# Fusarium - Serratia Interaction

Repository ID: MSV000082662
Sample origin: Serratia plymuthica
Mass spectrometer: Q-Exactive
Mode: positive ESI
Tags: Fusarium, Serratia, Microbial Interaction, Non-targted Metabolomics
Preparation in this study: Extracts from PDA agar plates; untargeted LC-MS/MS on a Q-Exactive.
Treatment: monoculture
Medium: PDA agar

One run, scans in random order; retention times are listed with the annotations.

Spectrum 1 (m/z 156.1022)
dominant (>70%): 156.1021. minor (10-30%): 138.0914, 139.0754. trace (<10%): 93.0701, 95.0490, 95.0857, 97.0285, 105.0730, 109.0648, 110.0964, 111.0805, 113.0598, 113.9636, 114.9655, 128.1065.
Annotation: Ion formula C8H14NO2+; adduct and structure open. (p = 1.00). RT = 4.21 min.
Peaks: m/z 156.1021 C8H14NO2+ (precursor); m/z 139.0754 C8H11O2+ loss of NH3; m/z 138.0914 C8H12NO+ loss of H2O; m/z 113.0598 C6H9O2+ loss of C2H5N; m/z 111.0805 C7H11O+ loss of CH3NO; m/z 110.0964 C7H12N+ loss of CH2O2; m/z 109.0648 C7H9O+ loss of CH5NO; m/z 97.0285 C5H5O2+ loss of C3H9N; m/z 95.0857 C7H11+ loss of CH3NO2; m/z 95.0490 C6H7O+ loss of C2H7NO; m/z 93.0701 C7H9+ loss of CH5NO2

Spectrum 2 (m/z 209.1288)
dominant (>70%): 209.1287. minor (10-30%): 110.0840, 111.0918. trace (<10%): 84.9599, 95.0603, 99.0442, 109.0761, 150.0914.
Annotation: Ion formula C11H17N2O2+; adduct and structure open. Likely class: Azoles. (p = 0.99). RT = 4.24 min.
Peaks: m/z 209.1287 C11H17N2O2+ (precursor); m/z 111.0918 C6H11N2+ loss of C5H6O2; m/z 109.0761 C6H9N2+ loss of C5H8O2; m/z 99.0442 C5H7O2+ loss of C6H10N2

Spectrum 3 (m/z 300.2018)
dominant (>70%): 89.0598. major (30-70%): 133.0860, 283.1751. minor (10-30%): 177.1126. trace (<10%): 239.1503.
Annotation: Best structure, with high confidence: Hexaethylene glycol, OCCOCCOCCOCCOCCOCCO (C12H26O7, [M+NH4]+). Likely class: Organooxygen compounds. (p = 0.94). RT = 5.11 min.
Structure candidates for C12H26O7 [M+NH4]+, most likely first: Hexaethylene glycol, OCCOCCOCCOCCOCCOCCO, p=0.94; other, p=0.06
Peaks: m/z 283.1751 C12H27O7+ loss of NH3; m/z 133.0860 C6H13O3+ (piece *CCOCCOCCO); m/z 89.0598 C4H9O2+ (piece *CCOCCO)

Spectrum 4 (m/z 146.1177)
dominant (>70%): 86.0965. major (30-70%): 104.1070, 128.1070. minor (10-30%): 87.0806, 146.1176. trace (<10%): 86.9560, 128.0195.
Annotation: Ion formula C7H16NO2+; adduct and structure open. (p = 1.00). RT = 2.48 min.
Peaks: m/z 146.1176 C7H16NO2+ (precursor); m/z 128.1070 C7H14NO+ loss of H2O; m/z 104.1070 C5H14NO+ loss of C2H2O; m/z 87.0806 C5H11O+ loss of C2H5NO; m/z 86.0965 C5H12N+ loss of C2H4O2

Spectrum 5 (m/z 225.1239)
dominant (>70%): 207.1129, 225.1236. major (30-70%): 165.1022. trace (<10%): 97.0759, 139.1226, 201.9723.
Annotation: Likely formula C11H16N2O3 ([M+H]+, ion C11H17N2O3+). (p = 0.97). RT = 1.96 min.
Peaks: m/z 225.1236 C11H17N2O3+ (precursor); m/z 207.1129 C11H15N2O2+ loss of H2O; m/z 165.1022 C9H13N2O+ loss of C2H4O2; m/z 139.1226 C8H15N2+ loss of C3H2O3

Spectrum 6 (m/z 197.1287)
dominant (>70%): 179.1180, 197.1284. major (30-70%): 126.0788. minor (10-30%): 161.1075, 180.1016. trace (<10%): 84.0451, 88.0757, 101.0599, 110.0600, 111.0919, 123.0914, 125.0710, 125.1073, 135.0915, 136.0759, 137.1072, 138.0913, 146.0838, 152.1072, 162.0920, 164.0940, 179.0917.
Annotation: Ion formula C10H17N2O2+; adduct and structure open. (p = 1.00). RT = 4.82 min.
Peaks: m/z 197.1284 C10H17N2O2+ (precursor); m/z 180.1016 C10H14NO2+ loss of NH3; m/z 179.1180 C10H15N2O+ loss of H2O; m/z 162.0920 C10H12NO+ loss of H2O + NH3; m/z 161.1075 C10H13N2+ loss of 2 H2O; m/z 152.1072 C9H14NO+ loss of CH3NO; m/z 138.0913 C8H12NO+ loss of C2H5NO; m/z 137.1072 C8H13N2+ loss of C2H4O2; m/z 125.0710 C6H9N2O+ loss of C4H8O; m/z 123.0914 C7H11N2+ loss of C3H6O2; m/z 110.0600 C6H8NO+ loss of C4H9NO; m/z 88.0757 C4H10NO+ loss of C6H7NO

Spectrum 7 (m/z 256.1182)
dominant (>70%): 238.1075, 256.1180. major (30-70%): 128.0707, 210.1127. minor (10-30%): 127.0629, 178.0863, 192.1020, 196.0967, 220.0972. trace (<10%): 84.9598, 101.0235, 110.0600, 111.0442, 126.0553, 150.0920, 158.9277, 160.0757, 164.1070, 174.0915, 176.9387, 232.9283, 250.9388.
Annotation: Likely formula C12H17NO5 ([M+H]+, ion C12H18NO5+). (p = 0.96). RT = 5.25 min.
Peaks: m/z 256.1180 C12H18NO5+ (precursor); m/z 238.1075 C12H16NO4+ loss of H2O; m/z 220.0972 C12H14NO3+ loss of 2 H2O; m/z 210.1127 C11H16NO3+ loss of CH2O2; m/z 196.0967 C10H14NO3+ loss of C2H4O2; m/z 192.1020 C11H14NO2+ loss of CH2O2 + H2O; m/z 178.0863 C10H12NO2+ loss of C2H6O3; m/z 174.0915 C11H12NO+ loss of CH6O4; m/z 160.0757 C10H10NO+ loss of C2H8O4; m/z 150.0920 C9H12NO+ loss of C3H6O4; m/z 128.0707 C6H10NO2+ loss of C6H8O3; m/z 126.0553 C6H8NO2+ loss of C6H10O3; m/z 111.0442 C6H7O2+ loss of C6H11NO3; m/z 110.0600 C6H8NO+ loss of C6H10O4; m/z 101.0235 C4H5O3+ loss of C8H13NO2

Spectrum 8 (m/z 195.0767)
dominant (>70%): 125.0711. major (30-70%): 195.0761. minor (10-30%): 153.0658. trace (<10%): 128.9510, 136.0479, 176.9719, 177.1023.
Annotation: Ion formula C9H11N2O3+; adduct and structure open. (p = 0.98). RT = 0.92 min.
Peaks: m/z 195.0761 C9H11N2O3+ (precursor); m/z 153.0658 C7H9N2O2+ loss of C2H2O; m/z 125.0711 C6H9N2O+ loss of C3H2O2

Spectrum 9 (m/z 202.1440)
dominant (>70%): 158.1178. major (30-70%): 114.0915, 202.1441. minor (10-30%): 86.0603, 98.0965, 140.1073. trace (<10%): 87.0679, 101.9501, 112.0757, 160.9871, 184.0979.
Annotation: Likely formula C10H19NO3 ([M+H]+, ion C10H20NO3+). (p = 0.90). RT = 3.32 min.
Peaks: m/z 202.1441 C10H20NO3+ (precursor); m/z 158.1178 C8H16NO2+ loss of C2H4O; m/z 140.1073 C8H14NO+ loss of C2H6O2; m/z 114.0915 C6H12NO+ loss of C4H8O2; m/z 112.0757 C6H10NO+ loss of C4H10O2; m/z 98.0965 C6H12N+ loss of C4H8O3; m/z 86.0603 C4H8NO+ loss of C6H12O2

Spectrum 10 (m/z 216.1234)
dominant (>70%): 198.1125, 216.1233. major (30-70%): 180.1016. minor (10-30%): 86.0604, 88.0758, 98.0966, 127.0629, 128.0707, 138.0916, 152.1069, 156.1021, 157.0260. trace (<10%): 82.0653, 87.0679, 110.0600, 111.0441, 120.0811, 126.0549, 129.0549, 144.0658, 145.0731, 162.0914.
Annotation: Likely formula C10H17NO4 ([M+H]+, ion C10H18NO4+). (p = 0.98). RT = 3.86 min.
Peaks: m/z 216.1233 C10H18NO4+ (precursor); m/z 198.1125 C10H16NO3+ loss of H2O; m/z 180.1016 C10H14NO2+ loss of 2 H2O; m/z 162.0914 C10H12NO+ loss of 3 H2O; m/z 156.1021 C8H14NO2+ loss of C2H4O2; m/z 152.1069 C9H14NO+ loss of CH2O2 + H2O; m/z 144.0658 C6H10NO3+ loss of C4H8O; m/z 138.0916 C8H12NO+ loss of C2H6O3; m/z 129.0549 C6H9O3+ loss of C4H9NO; m/z 128.0707 C6H10NO2+ loss of C4H8O2; m/z 126.0549 C6H8NO2+ loss of C4H10O2; m/z 111.0441 C6H7O2+ loss of C4H11NO2; m/z 110.0600 C6H8NO+ loss of C4H10O3; m/z 98.0966 C6H12N+ loss of C4H6O4; m/z 88.0758 C4H10NO+ loss of C6H8O3; m/z 86.0604 C4H8NO+ loss of C6H10O3

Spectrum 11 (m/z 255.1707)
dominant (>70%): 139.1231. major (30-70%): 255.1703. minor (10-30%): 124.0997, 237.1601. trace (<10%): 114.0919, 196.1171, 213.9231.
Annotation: Tentative composition C13H23N2O3+. (p = 0.60). RT = 1.39 min.
Peaks: m/z 255.1703 C13H23N2O3+ (precursor); m/z 237.1601 C13H21N2O2+ loss of H2O; m/z 139.1231 C8H15N2+ loss of C5H8O3; m/z 114.0919 C6H12NO+ loss of C7H11NO2

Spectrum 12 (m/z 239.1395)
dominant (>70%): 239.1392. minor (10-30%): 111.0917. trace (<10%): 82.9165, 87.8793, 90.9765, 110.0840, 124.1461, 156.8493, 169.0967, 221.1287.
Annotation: Tentative composition C12H19N2O3+. (p = 0.69). RT = 3.98 min.
Peaks: m/z 239.1392 C12H19N2O3+ (precursor); m/z 221.1287 C12H17N2O2+ loss of H2O; m/z 169.0967 C8H13N2O2+ loss of C4H6O; m/z 111.0917 C6H11N2+ loss of C6H8O3

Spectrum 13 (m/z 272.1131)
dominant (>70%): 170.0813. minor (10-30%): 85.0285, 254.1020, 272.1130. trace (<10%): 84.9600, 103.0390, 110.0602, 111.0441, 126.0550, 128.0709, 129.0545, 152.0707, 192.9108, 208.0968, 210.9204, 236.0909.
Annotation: Likely formula C12H17NO6 ([M+H]+, ion C12H18NO6+). (p = 0.73). RT = 5.11 min.
Peaks: m/z 272.1130 C12H18NO6+ (precursor); m/z 254.1020 C12H16NO5+ loss of H2O; m/z 236.0909 C12H14NO4+ loss of 2 H2O; m/z 208.0968 C11H14NO3+ loss of CH2O2 + H2O; m/z 170.0813 C8H12NO3+ loss of C4H6O3; m/z 152.0707 C8H10NO2+ loss of C4H8O4; m/z 129.0545 C6H9O3+ loss of C6H9NO3; m/z 128.0709 C6H10NO2+ loss of C6H8O4; m/z 111.0441 C6H7O2+ loss of C6H11NO4; m/z 110.0602 C6H8NO+ loss of C6H10O5; m/z 85.0285 C4H5O2+ loss of C8H13NO4

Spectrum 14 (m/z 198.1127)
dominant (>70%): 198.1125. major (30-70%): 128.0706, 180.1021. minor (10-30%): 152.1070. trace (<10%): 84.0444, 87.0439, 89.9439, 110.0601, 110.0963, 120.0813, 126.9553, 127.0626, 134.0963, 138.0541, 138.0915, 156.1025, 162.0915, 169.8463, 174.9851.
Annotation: Ion formula C10H16NO3+; adduct and structure open. (p = 0.99). RT = 4.16 min.
Peaks: m/z 198.1125 C10H16NO3+ (precursor); m/z 180.1021 C10H14NO2+ loss of H2O; m/z 162.0915 C10H12NO+ loss of 2 H2O; m/z 156.1025 C8H14NO2+ loss of C2H2O; m/z 152.1070 C9H14NO+ loss of CH2O2; m/z 138.0915 C8H12NO+ loss of C2H4O2; m/z 134.0963 C9H12N+ loss of CH2O2 + H2O; m/z 128.0706 C6H10NO2+ loss of C4H6O; m/z 120.0813 C8H10N+ loss of C2H6O3; m/z 110.0601 C6H8NO+ loss of C4H8O2; m/z 84.0444 C4H6NO+ loss of C6H10O2

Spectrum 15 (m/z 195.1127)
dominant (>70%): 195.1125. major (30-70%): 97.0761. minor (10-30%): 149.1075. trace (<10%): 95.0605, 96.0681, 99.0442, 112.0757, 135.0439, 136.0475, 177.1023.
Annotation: Ion formula C10H15N2O2+; adduct and structure open. (p = 0.99). RT = 3.79 min.
Peaks: m/z 195.1125 C10H15N2O2+ (precursor); m/z 177.1023 C10H13N2O+ loss of H2O; m/z 149.1075 C9H13N2+ loss of CH2O2; m/z 99.0442 C5H7O2+ loss of C5H8N2; m/z 97.0761 C5H9N2+ loss of C5H6O2

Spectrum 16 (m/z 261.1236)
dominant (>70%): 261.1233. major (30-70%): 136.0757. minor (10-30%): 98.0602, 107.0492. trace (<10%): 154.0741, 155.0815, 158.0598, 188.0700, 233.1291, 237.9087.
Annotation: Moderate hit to cyclo(tyrosyl-prolyl), O=C1C(Cc2ccc(O)cc2)N=C(O)C2CCCN12; C14H16N2O3 as [M+H]+. The formula is firmer than the structure. RT = 5.04 min.
Peaks: m/z 261.1233 C14H17N2O3+ (precursor); m/z 233.1291 C13H17N2O2+ loss of CO; m/z 155.0815 C7H11N2O2+ loss of C7H6O; m/z 136.0757 C8H10NO+ loss of C6H7NO2; m/z 107.0492 C7H7O+ loss of C7H10N2O2; m/z 98.0602 C5H8NO+ loss of C9H9NO2

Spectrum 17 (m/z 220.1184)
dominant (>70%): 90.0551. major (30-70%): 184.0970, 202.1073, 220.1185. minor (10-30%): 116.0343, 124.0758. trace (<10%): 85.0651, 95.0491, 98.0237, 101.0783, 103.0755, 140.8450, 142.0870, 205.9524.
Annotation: [M+H]+, C9H17NO5, CC(C)(CO)C(O)C(=O)NCCC(=O)O, pantothenic acid [level 2]. RT = 2.61 min.
Peaks: m/z 220.1185 C9H18NO5+ (precursor); m/z 202.1073 C9H16NO4+ loss of H2O; m/z 184.0970 C9H14NO3+ loss of 2 H2O; m/z 142.0870 C7H12NO2+ loss of C2H6O3; m/z 124.0758 C7H10NO+ loss of C2H8O4; m/z 116.0343 C4H6NO3+ (piece *C(=O)NCCC(=O)O); m/z 103.0755 C5H11O2+ (piece *C(O)C(C)(C)CO); m/z 98.0237 C4H4NO2+ loss of C5H14O3; m/z 95.0491 C6H7O+ loss of C3H11NO4; m/z 90.0551 C3H8NO2+ loss of C6H10O3; m/z 85.0651 C5H9O+ loss of C4H9NO4

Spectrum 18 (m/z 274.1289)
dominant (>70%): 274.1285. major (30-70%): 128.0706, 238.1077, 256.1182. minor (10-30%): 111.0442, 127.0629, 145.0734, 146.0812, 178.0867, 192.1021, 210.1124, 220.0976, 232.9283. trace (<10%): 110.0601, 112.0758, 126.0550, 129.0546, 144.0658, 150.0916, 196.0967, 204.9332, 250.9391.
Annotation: Likely formula C12H19NO6 ([M+H]+, ion C12H20NO6+). (p = 0.90). RT = 4.35 min.
Peaks: m/z 274.1285 C12H20NO6+ (precursor); m/z 256.1182 C12H18NO5+ loss of H2O; m/z 238.1077 C12H16NO4+ loss of 2 H2O; m/z 220.0976 C12H14NO3+ loss of 3 H2O; m/z 210.1124 C11H16NO3+ loss of CH2O2 + H2O; m/z 196.0967 C10H14NO3+ loss of C2H6O3; m/z 192.1021 C11H14NO2+ loss of CH6O4; m/z 178.0867 C10H12NO2+ loss of C2H8O4; m/z 150.0916 C9H12NO+ loss of C3H8O5; m/z 146.0812 C6H12NO3+ loss of C6H8O3; m/z 144.0658 C6H10NO3+ loss of C6H10O3; m/z 129.0546 C6H9O3+ loss of C6H11NO3; m/z 128.0706 C6H10NO2+ loss of C6H10O4; m/z 126.0550 C6H8NO2+ loss of C6H12O4; m/z 112.0758 C6H10NO+ loss of C6H10O5; m/z 111.0442 C6H7O2+ loss of C6H13NO4; m/z 110.0601 C6H8NO+ loss of C6H12O5

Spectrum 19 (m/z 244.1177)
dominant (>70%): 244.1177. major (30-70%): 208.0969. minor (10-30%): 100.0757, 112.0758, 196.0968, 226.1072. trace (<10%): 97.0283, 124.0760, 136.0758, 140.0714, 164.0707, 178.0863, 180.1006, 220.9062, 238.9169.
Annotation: Ion formula C11H18NO5+; adduct and structure open. Likely class: Organooxygen compounds. (p = 0.99). RT = 1.95 min.
Structure candidates for C11H19NO6 [M+H-H2O]+, most likely first: O=C1CCCCN1CC1(O)OC(CO)C(O)C1O (in silico), p=0.09; O=C1CCCCN1CC1(O)OCC(O)C(O)C1O (in silico), p=0.04; other, p=0.87
Peaks: m/z 244.1177 C11H18NO5+ (precursor); m/z 226.1072 C11H16NO4+ loss of H2O; m/z 208.0969 C11H14NO3+ loss of 2 H2O; m/z 196.0968 C10H14NO3+ loss of CH4O2; m/z 164.0707 C9H10NO2+ loss of C2H8O3; m/z 112.0758 C6H10NO+ loss of C5H8O4; m/z 100.0757 C5H10NO+ loss of C6H8O4; m/z 97.0283 C5H5O2+ loss of C6H13NO3

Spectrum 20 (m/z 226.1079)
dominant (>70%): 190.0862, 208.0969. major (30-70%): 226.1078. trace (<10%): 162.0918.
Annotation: Likely formula C11H15NO4 ([M+H]+, ion C11H16NO4+). (p = 0.78). RT = 2.85 min.
Structure candidates for C11H15NO4 [M+H]+, most likely first: Tetrahydroindol 2, Cn1cc(C=O)c2c1C(C)(O)C(O)CC2O, p=0.17; Cc1cc(C)n(CC(C)O)c(=O)c1C(=O)O, p=0.10; 3-[bis(2-hydroxyethyl)amino]benzoic acid, O=C(O)c1cccc(N(CCO)CCO)c1, p=0.04; other, p=0.69
Peaks: m/z 226.1078 C11H16NO4+ (precursor); m/z 208.0969 C11H14NO3+ loss of H2O; m/z 190.0862 C11H12NO2+ loss of 2 H2O

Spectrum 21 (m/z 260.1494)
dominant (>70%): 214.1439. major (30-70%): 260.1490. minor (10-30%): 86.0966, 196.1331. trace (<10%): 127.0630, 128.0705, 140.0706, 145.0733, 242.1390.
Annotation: Likely formula C12H21NO5 ([M+H]+, ion C12H22NO5+). (p = 0.99). RT = 2.44 min.
Peaks: m/z 260.1490 C12H22NO5+ (precursor); m/z 242.1390 C12H20NO4+ loss of H2O; m/z 214.1439 C11H20NO3+ loss of CH2O2; m/z 196.1331 C11H18NO2+ loss of CH2O2 + H2O; m/z 140.0706 C7H10NO2+ loss of C5H12O3; m/z 128.0705 C6H10NO2+ loss of C6H12O3; m/z 86.0966 C5H12N+ loss of C7H10O5

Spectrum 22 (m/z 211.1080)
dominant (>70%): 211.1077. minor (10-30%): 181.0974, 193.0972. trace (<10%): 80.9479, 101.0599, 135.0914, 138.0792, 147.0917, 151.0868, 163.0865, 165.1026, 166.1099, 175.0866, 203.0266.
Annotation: Likely formula C10H14N2O3 ([M+H]+, ion C10H15N2O3+). (p = 0.93). RT = 5.16 min.
Peaks: m/z 211.1077 C10H15N2O3+ (precursor); m/z 193.0972 C10H13N2O2+ loss of H2O; m/z 181.0974 C9H13N2O2+ loss of CH2O; m/z 175.0866 C10H11N2O+ loss of 2 H2O; m/z 165.1026 C9H13N2O+ loss of CH2O2; m/z 163.0865 C9H11N2O+ loss of CH4O2; m/z 151.0868 C8H11N2O+ loss of C2H4O2; m/z 147.0917 C9H11N2+ loss of CH2O2 + H2O; m/z 135.0914 C8H11N2+ loss of C2H4O3; m/z 101.0599 C5H9O2+ loss of C5H6N2O
